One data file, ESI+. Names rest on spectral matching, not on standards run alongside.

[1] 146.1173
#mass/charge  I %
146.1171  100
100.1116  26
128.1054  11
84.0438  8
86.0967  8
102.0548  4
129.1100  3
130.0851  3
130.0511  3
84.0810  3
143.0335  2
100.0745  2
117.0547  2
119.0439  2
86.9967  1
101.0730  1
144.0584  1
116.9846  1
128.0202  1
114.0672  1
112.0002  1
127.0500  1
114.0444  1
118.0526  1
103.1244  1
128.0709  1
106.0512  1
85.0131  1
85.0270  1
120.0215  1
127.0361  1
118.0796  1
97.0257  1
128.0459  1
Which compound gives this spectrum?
Ion formula C7H16NO2+; adduct and structure open. Retention 18 s.
Peaks: 146.1171 precursor; 130.0851 C6H12NO2+ loss of CH4; 102.0548 C4H8NO2+ loss of C3H8; 100.1116 C6H14N+ loss of CH2O2; 100.0745 C5H10NO+ loss of C2H6O; 86.0967 C5H12N+ loss of C2H4O2; 84.0810 C5H10N+ loss of C2H6O2; 84.0438 C4H6NO+ loss of C3H10O

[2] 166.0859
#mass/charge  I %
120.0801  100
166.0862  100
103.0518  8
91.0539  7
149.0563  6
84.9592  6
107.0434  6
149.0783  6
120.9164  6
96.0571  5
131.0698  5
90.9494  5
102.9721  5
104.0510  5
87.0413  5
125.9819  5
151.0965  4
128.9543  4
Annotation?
Ion formula C9H12NO2+; adduct and structure open. Retention 53 s.
Possible structures (probability): Cinnamic acid, O=C(O)C=Cc1ccccc1 as [M+NH4]+: 30%; Phenylalanine, NC(Cc1ccccc1)C(=O)O as [M+H]+: 16%; other: 54%
Peaks: 166.0862 precursor; 120.0801 C8H10N+ loss of CH2O2; 91.0539 C7H7+ loss of C2H5NO2

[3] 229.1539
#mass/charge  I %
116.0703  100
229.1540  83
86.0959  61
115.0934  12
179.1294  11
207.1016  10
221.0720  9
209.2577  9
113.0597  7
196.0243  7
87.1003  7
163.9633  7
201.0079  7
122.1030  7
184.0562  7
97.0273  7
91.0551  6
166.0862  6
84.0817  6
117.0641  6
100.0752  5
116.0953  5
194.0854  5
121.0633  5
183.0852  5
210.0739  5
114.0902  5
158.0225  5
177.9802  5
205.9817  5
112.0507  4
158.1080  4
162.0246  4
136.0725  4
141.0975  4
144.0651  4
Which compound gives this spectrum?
Ion C11H21N2O3+, likely [M+H]+ of C11H20N2O3; structure open. Likely class: Carboxylic acids and derivatives. Retention 112 s.
Possible structures for C11H20N2O3 [M+H]+ (probability): H-Ile-Pro-OH, CCC(C)C(N)C(=O)N1CCCC1C(=O)O: 22%; Leucylproline, CC(C)CC(N)C(=O)N1CCCC1C(=O)O: 9%; other: 69%
Peaks: 229.1540 precursor; 166.0862 C9H12NO2+ loss of C2H9NO; 116.0703 C5H10NO2+; 114.0902 C6H12NO+; 113.0597 C6H9O2+; 100.0752 C5H10NO+; 97.0273 C5H5O2+; 86.0959 C5H12N+

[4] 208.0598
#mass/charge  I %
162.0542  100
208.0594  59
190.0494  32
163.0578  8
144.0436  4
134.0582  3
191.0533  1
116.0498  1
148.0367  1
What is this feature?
Ion C10H10NO4+, likely [M+H]+ of C10H9NO4; structure open. Retention 121 s.
Possible structures for C10H9NO4 [M+H]+ (probability): 2-(6-hydroxy-2-oxo-1,3-dihydroindol-3-yl)acetic acid, O=C(O)CC1C(=O)Nc2cc(O)ccc21: 8%; 2-(7-hydroxy-2-oxo-1,3-dihydroindol-3-yl)acetic acid, O=C(O)CC1C(=O)Nc2c(O)cccc21: 7%; 2-(5-hydroxy-2-oxo-1,3-dihydroindol-3-yl)acetic acid, O=C(O)CC1C(=O)Nc2ccc(O)cc21 (in silico): 5%; other: 80%
Peaks: 208.0594 precursor; 190.0494 C10H8NO3+ loss of H2O; 162.0542 C9H8NO2+ loss of CH2O2

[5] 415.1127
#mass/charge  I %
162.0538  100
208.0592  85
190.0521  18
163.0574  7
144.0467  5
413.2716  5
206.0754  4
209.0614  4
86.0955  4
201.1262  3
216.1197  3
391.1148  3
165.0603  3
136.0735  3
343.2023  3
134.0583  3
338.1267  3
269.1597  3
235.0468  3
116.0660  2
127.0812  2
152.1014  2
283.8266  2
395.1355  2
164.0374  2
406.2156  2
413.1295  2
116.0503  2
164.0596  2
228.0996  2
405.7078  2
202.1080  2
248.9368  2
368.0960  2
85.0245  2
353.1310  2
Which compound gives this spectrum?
Ion formula C20H19N2O8+; adduct and structure open. Retention 126 s.
Peaks: 208.0592 C10H10NO4+; 162.0538 C9H8NO2+

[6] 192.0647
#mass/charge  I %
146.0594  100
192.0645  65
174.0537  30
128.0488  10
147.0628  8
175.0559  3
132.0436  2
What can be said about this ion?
Ion formula C10H10NO3+; adduct and structure open. Likely class: Indoles and derivatives. Retention 141 s.
Peaks: 192.0645 precursor; 174.0537 C10H8NO2+ loss of H2O; 146.0594 C9H8NO+ loss of CH2O2; 128.0488 C9H6N+ loss of CH2O2 + H2O

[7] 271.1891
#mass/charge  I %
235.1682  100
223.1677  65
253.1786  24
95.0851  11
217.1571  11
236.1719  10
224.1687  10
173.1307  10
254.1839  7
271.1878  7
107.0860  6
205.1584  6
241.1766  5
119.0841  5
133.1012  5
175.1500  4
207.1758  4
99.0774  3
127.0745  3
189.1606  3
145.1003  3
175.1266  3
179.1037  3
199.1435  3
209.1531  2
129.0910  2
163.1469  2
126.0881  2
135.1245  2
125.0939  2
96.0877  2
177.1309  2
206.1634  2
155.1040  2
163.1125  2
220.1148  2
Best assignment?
Ion C15H27O4+, likely [M+H]+ of C15H26O4; structure open. Retention 151 s.
Peaks: 271.1878 precursor; 253.1786 C15H25O3+ loss of H2O; 235.1682 C15H23O2+ loss of 2 H2O; 223.1677 C14H23O2+ loss of CH4O2; 217.1571 C15H21O+ loss of 3 H2O; 205.1584 C14H21O+ loss of CH6O3; 133.1012 C10H13+; 107.0860 C8H11+; 95.0851 C7H11+

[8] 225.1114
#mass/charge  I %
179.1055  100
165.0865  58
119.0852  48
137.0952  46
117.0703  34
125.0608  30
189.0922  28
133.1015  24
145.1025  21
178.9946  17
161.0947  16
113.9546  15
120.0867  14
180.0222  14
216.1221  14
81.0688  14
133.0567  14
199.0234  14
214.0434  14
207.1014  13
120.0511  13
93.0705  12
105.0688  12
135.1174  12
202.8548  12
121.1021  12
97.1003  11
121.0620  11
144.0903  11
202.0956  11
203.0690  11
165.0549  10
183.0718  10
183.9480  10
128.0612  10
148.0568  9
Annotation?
Ion formula C12H17O4+; adduct and structure open. Retention 157 s.
Peaks: 207.1014 C12H15O3+ loss of H2O; 179.1055 C11H15O2+ loss of CH2O2; 165.0549 C9H9O3+ loss of C3H8O; 161.0947 C11H13O+ loss of CH2O2 + H2O; 137.0952 C9H13O+ loss of C3H4O3; 135.1174 C10H15+ loss of C2H2O4; 133.1015 C10H13+ loss of C2H4O4; 119.0852 C9H11+; 117.0703 C9H9+; 105.0688 C8H9+; 97.1003 C7H13+; 93.0705 C7H9+; 81.0688 C6H9+

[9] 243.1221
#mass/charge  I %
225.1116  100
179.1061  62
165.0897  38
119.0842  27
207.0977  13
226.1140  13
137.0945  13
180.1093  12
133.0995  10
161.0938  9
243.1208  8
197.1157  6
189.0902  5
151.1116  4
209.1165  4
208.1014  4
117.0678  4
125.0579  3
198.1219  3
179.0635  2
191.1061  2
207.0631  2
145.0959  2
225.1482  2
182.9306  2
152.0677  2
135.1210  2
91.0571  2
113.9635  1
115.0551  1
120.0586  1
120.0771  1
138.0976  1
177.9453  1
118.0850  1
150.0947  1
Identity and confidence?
Ion formula C12H19O5+; adduct and structure open. Another ion of the same compound would help confirm this. Retention 158 s.
Peaks: 243.1208 precursor; 225.1116 C12H17O4+ loss of H2O; 197.1157 C11H17O3+ loss of CH2O2; 189.0902 C12H13O2+ loss of 3 H2O; 179.1061 C11H15O2+ loss of CH2O2 + H2O; 165.0897 C10H13O2+ loss of C2H6O3; 151.1116 C10H15O+ loss of C2H4O4

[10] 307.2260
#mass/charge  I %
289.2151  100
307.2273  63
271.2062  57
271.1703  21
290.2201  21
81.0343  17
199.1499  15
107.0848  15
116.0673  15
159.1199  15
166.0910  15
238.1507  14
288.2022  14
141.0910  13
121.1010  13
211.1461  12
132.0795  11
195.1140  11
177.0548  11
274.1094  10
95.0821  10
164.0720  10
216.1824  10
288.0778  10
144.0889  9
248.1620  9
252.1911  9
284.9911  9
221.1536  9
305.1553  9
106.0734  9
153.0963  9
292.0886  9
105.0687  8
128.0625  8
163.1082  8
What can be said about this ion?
Ion formula C19H31O3+; adduct and structure open. Retention 163 s.
Possible structures for C19H30O3 [M+H]+ (probability): Oxandrolone, CC12COC(=O)CC1CCC1C2CCC2(C)C1CCC2(C)O: 35%; 16-alpha-hydroxyandrosterone, CC12CCC3C(CCC4CC(O)CCC43C)C1CC(O)C2=O: 8%; 3,17-Dihydroxyandrostan-11-one #, CC12CC(=O)C3C(CCC4CC(O)CCC43C)C1CCC2O: 8%; other: 49%
Peaks: 307.2273 precursor; 289.2151 C19H29O2+ loss of H2O; 271.2062 C19H27O+ loss of 2 H2O; 221.1536 C14H21O2+ loss of C5H10O; 141.0910 C8H13O2+; 121.1010 C9H13+; 107.0848 C8H11+; 105.0687 C8H9+

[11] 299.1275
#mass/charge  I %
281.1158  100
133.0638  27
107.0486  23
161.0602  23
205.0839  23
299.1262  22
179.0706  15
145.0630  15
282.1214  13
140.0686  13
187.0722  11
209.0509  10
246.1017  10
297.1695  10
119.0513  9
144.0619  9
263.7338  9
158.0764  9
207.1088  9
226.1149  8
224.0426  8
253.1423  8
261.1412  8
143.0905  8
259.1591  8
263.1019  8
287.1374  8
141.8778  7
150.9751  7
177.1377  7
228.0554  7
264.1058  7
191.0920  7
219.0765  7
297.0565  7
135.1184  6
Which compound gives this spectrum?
Ion formula C18H19O4+; adduct and structure open. Retention 190 s.
Possible structures for C18H18O4 [M+H]+ (probability): Enterolactone, O=C1OCC(Cc2cccc(O)c2)C1Cc1cccc(O)c1: 13%; 5',5''-Didemethoxypinoresinol, Oc1ccc(C2OCC3C(c4ccc(O)cc4)OCC23)cc1: 4%; other: 83%
Peaks: 299.1262 precursor; 281.1158 C18H17O3+ loss of H2O; 179.0706 C10H11O3+; 161.0602 C10H9O2+; 133.0638 C9H9O+; 107.0486 C7H7O+

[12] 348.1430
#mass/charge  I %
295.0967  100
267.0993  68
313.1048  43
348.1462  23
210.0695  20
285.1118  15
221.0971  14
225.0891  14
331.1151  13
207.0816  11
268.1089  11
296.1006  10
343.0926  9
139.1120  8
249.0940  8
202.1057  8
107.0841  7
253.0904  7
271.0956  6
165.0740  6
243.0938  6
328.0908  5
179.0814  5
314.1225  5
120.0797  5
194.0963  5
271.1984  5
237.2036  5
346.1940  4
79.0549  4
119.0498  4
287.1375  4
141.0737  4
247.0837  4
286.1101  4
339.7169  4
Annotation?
Ion formula C18H22NO6+; adduct and structure open. Retention 201 s.
Peaks: 348.1462 precursor; 331.1151 C18H19O6+ loss of NH3; 313.1048 C18H17O5+ loss of H2O + NH3; 295.0967 C18H15O4+ loss of 2 H2O + NH3; 285.1118 C17H17O4+ loss of CH5NO2; 271.0956 C16H15O4+ loss of C2H7NO2; 268.1089 C17H16O3+•; 194.0963 C14H12N+; 139.1120 C9H15O+; 119.0498 C8H7O+; 79.0549 C6H7+

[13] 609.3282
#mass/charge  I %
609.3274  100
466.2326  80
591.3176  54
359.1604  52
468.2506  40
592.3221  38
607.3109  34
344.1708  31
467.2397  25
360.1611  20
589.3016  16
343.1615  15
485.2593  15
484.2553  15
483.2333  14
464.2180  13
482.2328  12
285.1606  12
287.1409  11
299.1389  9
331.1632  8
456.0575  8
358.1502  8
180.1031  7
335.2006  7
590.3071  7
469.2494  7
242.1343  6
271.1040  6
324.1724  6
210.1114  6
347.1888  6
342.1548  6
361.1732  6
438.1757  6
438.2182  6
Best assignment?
Ion C33H45N4O7+, likely [M+H]+ of C33H44N4O7; structure open. Likely class: Tetrapyrroles and derivatives. Retention 222 s.
Peaks: 609.3274 precursor; 592.3221 C33H44N4O6+•; 591.3176 C33H43N4O6+ loss of H2O; 484.2553 C27H36N2O6+•; 483.2333 C26H33N3O6+•; 482.2328 C31H32NO4+; 469.2494 C30H33N2O3+; 466.2326 C26H32N3O5+; 464.2180 C26H30N3O5+; 361.1732 C19H25N2O5+; 359.1604 C19H23N2O5+; 344.1708 C16H26NO7+; 343.1615 C14H23N4O6+; 342.1548 C16H24NO7+; 335.2006 C23H27O2+; 331.1632 C18H23N2O4+; 324.1724 C24H22N+; 299.1389 C17H19N2O3+; 285.1606 C17H21N2O2+; 271.1040 C10H15N4O5+; 242.1343 C7H20N3O6+; 210.1114 C11H16NO3+

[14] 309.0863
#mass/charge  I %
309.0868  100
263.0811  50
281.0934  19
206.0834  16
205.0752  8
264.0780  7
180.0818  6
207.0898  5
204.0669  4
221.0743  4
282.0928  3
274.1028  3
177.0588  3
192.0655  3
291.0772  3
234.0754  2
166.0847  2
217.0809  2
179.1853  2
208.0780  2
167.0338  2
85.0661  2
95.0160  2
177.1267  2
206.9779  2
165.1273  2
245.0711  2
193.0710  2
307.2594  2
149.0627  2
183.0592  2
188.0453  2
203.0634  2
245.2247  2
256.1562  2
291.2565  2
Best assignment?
Ion C17H13N2O4+, likely [M+H]+ of C17H12N2O4; structure open. Retention 233 s.
Possible structures for C17H12N2O4 [M+H]+ (probability): Flazin, O=C(O)c1cc2c([nH]c3ccccc32)c(-c2ccc(CO)o2)n1: 52%; O=C1c2ncccc2-c2[nH]c(=O)c3cc(CO)c(CO)cc3c21: 3%; other: 45%
Peaks: 309.0868 precursor; 291.0772 C17H11N2O3+ loss of H2O; 263.0811 C16H11N2O2+ loss of CH2O2; 206.0834 C14H10N2+•; 205.0752 C14H9N2+

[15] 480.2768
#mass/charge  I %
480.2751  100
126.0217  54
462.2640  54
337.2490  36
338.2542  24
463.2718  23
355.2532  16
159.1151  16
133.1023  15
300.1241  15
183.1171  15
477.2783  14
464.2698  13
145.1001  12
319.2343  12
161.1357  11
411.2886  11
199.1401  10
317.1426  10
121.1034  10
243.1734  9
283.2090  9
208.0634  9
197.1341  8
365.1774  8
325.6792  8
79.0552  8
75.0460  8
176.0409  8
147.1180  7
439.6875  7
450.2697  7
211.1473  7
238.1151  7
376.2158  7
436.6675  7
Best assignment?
Ion formula C26H42NO5S+; adduct and structure open. Likely class: Steroids and steroid derivatives. May be an in-source fragment. Retention 239 s.
Peaks: 480.2751 precursor; 463.2718 C26H41NO4S+•; 462.2640 C26H40NO4S+ loss of H2O; 376.2158 C18H34NO5S+; 365.1774 C20H29O4S+; 317.1426 C15H25O5S+; 300.1241 C14H22NO4S+; 283.2090 C17H31OS+; 243.1734 C17H23O+; 211.1473 C16H19+; 208.0634 C7H14NO4S+; 183.1171 C14H15+; 161.1357 C9H21S+; 145.1001 C11H13+; 126.0217 C2H8NO3S+

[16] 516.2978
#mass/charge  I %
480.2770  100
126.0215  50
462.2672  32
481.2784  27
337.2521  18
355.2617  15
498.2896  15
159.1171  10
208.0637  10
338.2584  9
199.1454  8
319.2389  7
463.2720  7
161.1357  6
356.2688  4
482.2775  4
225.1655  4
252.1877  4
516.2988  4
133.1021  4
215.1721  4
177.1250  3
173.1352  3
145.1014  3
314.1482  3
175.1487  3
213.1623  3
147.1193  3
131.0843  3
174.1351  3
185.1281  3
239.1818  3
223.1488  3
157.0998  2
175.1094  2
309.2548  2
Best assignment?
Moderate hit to taurohyocholic acid, CC(CCC(=O)NCCS(=O)(=O)O)C1CCC2C3C(O)C(O)C4CC(O)CCC4(C)C3CCC12C; C26H45NO7S as [M+H]+. The formula is firmer than the structure. Belongs to Lipids and lipid-like molecules > Steroids and steroid derivatives. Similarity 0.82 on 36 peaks. Retention 241 s.
Peaks: 516.2988 precursor; 480.2770 C26H42NO5S+ loss of 2 H2O; 462.2672 C26H40NO4S+ loss of 3 H2O; 355.2617 C24H35O2+; 337.2521 C24H33O+; 225.1655 C14H25S+; 223.1488 C17H19+; 213.1623 C16H21+; 208.0637 C7H14NO4S+; 175.1487 C13H19+; 173.1352 C10H21S+; 161.1357 C9H21S+; 159.1171 C12H15+; 147.1193 C8H19S+; 145.1014 C11H13+; 126.0215 C2H8NO3S+

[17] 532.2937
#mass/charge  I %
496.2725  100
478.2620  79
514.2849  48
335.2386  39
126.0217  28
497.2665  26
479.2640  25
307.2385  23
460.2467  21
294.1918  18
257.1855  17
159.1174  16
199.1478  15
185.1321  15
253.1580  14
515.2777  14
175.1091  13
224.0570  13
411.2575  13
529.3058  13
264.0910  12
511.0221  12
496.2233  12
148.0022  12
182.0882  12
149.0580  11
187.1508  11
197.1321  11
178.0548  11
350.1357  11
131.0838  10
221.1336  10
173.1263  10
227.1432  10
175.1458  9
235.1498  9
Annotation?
Ion C26H46NO8S+, likely [M+H]+ of C26H45NO8S; structure open. Likely class: Steroids and steroid derivatives. Retention 245 s.
Possible structures for C26H45NO8S [M+H]+ (probability): CC(CC(O)C(=O)NCCS(=O)(=O)O)C1CC(O)C2C3C(O)CC4CC(O)CCC4(C)C3CCC12C: 5%; CC(CC(O)C(=O)NCCS(=O)(=O)O)C1CCC2C3C(O)C(O)C4CC(O)CCC4(C)C3CCC12C (in silico): 4%; CCC12CCC(O)CC1C(O)C(O)C1C3CCC(C(C)CCC(=O)NCCS(=O)(=O)O)C3C(O)CC12: 4%; CC(CCC(=O)NCCS(=O)(=O)O)C1CCC2C3C(O)CC4C(O)C(O)CCC4(C)C3CC(O)C12C: 3%; other: 84%
Peaks: 514.2849 C26H44NO7S+ loss of H2O; 496.2725 C26H42NO6S+ loss of 2 H2O; 478.2620 C26H40NO5S+ loss of 3 H2O; 460.2467 C23H40O7S+•; 411.2575 C23H39O4S+; 335.2386 C21H35OS+; 294.1918 C13H28NO6+; 253.1580 C18H21O+; 235.1498 C15H23S+; 227.1432 C16H19O+; 224.0570 C7H14NO5S+; 199.1478 C15H19+; 197.1321 C15H17+; 187.1508 C11H23S+; 185.1321 C14H17+; 159.1174 C12H15+; 126.0217 C2H8NO3S+

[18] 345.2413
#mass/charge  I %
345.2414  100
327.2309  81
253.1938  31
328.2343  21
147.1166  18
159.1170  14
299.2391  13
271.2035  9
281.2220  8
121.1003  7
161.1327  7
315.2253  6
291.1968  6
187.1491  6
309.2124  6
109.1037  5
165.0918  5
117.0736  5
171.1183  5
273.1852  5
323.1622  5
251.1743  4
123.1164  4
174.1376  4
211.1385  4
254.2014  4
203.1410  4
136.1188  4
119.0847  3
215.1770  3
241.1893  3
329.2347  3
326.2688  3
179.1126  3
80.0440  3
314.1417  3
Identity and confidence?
Ion formula C22H33O3+; adduct and structure open. Retention 263 s.
Peaks: 345.2414 precursor; 327.2309 C22H31O2+ loss of H2O; 273.1852 C18H25O2+ loss of C4H8O; 271.2035 C19H27O+ loss of C3H6O2; 253.1938 C19H25+ loss of C3H8O3; 161.1327 C12H17+; 159.1170 C12H15+; 147.1166 C11H15+; 123.1164 C9H15+; 121.1003 C9H13+; 119.0847 C9H11+

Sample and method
Organism: Mus musculus
Acquired on: maXis
Run details: health: autism spectrum disorder model
Title: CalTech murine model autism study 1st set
